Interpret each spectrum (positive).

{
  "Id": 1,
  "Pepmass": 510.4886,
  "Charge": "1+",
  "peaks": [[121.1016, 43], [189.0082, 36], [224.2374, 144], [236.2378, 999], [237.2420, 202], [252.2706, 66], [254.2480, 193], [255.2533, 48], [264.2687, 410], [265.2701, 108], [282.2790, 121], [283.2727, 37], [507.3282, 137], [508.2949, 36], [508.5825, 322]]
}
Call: Fragments are those of a ceramide. Mass fits Cer 32:1;O2, C32H63NO3, as [M+H]+. Observed at 10.8 min.
Peaks: m/z 121.1016 C9H13+; m/z 224.2374 C15H30N+; m/z 236.2378 C16H30N+; m/z 254.2480 C16H32NO+; m/z 264.2687 C18H34N+; m/z 282.2790 C18H36NO+

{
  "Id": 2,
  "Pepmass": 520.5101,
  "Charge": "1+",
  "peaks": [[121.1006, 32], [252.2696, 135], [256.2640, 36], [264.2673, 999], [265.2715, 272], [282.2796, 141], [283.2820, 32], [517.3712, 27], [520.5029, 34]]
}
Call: Lipid: Cer 18:1;O2/16:0 (C34H67NO3, [M+H-H2O]+). Double-bond positions are not determined. Observed at 11.4 min.
Peaks: m/z 252.2696 C17H34N+; m/z 282.2796 C18H36NO+

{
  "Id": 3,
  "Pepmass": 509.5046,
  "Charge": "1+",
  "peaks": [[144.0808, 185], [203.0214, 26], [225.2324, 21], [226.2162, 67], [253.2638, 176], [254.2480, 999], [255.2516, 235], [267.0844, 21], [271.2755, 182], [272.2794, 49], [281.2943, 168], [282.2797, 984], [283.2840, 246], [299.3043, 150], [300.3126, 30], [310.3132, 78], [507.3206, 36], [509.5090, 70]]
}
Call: Likely formula C32H64N2O2 ([M+H]+, ion C32H65N2O2+). Class: Fatty Acyls. Confidence 0.95. Observed at 11.2 min.
Peaks: m/z 226.2162 C14H28NO+; m/z 253.2638 C16H33N2+; m/z 254.2480 C16H32NO+; m/z 271.2755 C16H35N2O+; m/z 281.2943 C18H37N2+; m/z 282.2797 C18H36NO+; m/z 509.5090 C32H65N2O2+ (precursor)
Chance of each structure for C32H64N2O2 [M+H]+: N-[2-(tetradecanoylamino)ethyl]hexadecanamide, CCCCCCCCCCCCCCCC(=O)NCCNC(=O)CCCCCCCCCCCCC 0.50; other 0.50

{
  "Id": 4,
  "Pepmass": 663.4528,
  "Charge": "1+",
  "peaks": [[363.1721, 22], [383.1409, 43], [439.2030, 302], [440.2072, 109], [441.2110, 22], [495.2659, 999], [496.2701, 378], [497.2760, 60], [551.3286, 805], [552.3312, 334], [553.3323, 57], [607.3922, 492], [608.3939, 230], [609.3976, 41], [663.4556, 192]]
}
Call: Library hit: Tris(2,4-di-tert-butylphenyl)phosphate; C42H63O4P; [M+H]+; CC(C)(C)c1ccc(OP(=O)(Oc2ccc(C(C)(C)C)cc2C(C)(C)C)Oc2ccc(C(C)(C)C)cc2C(C)(C)C)c(C(C)(C)C)c1. Regioisomers cannot be ruled out by MS2. Compound class: Organic phosphoric acids and derivatives. Observed at 11.8 min.
Peaks: m/z 383.1409 C22H24O4P+; m/z 439.2030 C26H32O4P+; m/z 495.2659 C30H40O4P+; m/z 551.3286 C34H48O4P+; m/z 607.3922 C38H56O4P+ loss of C4H8; m/z 663.4556 C42H64O4P+ (precursor)

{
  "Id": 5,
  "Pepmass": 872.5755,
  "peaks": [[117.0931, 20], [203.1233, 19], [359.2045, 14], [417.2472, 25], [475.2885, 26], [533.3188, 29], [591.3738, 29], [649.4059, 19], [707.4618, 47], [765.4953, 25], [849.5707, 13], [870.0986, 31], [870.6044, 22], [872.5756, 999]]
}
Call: Unassigned. Observed at 10.9 min.

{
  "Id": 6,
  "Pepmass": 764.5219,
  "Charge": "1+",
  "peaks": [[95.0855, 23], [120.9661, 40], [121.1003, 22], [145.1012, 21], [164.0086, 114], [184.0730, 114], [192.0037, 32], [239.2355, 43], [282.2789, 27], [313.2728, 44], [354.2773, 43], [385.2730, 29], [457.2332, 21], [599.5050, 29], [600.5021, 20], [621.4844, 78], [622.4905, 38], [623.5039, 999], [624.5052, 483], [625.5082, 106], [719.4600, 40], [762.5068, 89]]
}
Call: The ion is C43H75NO8P+. Class: Glycerophospholipids. Confidence 0.99. Observed at 13.1 min.
Peaks: m/z 184.0730 C5H15NO4P+; m/z 313.2728 C19H37O3+; m/z 354.2773 C17H41NO4P+; m/z 621.4844 C34H70O7P+; m/z 623.5039 C41H67O4+

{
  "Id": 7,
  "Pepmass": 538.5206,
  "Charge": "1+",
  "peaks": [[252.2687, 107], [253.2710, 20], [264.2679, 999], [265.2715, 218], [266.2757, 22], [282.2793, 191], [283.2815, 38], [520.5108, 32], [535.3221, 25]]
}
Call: Head-group and chain ions give ceramide: Cer 18:1;O2/16:0, C34H67NO3, [M+H]+. Observed at 11.4 min.
Peaks: m/z 252.2687 C17H34N+; m/z 264.2679 C18H34N+; m/z 282.2793 C18H36NO+

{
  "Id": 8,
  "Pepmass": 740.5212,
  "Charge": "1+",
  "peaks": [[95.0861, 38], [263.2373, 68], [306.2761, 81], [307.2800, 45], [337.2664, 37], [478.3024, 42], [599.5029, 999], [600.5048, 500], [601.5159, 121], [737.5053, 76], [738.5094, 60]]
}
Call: phosphatidylethanolamine; PE 36:4; C41H74NO8P; [M+H]+. Sum composition; the individual chains are not resolved. Observed at 11.0 min.
Peaks: m/z 263.2373 C18H31O+; m/z 599.5029 C39H67O4+

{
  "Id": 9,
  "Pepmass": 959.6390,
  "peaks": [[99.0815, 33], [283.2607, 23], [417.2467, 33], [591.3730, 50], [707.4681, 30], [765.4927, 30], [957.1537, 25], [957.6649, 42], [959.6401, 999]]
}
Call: Unassigned. Observed at 11.5 min.

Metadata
Source given for the study: food metagenome
MS platform: maXis
Material: food
Extract: ethanol-water
Method: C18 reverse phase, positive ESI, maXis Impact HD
Data set: GFOP - Food - Plate1-26;28
Tags: Food, Global FoodOmics, GFOP, Beverage
Accession: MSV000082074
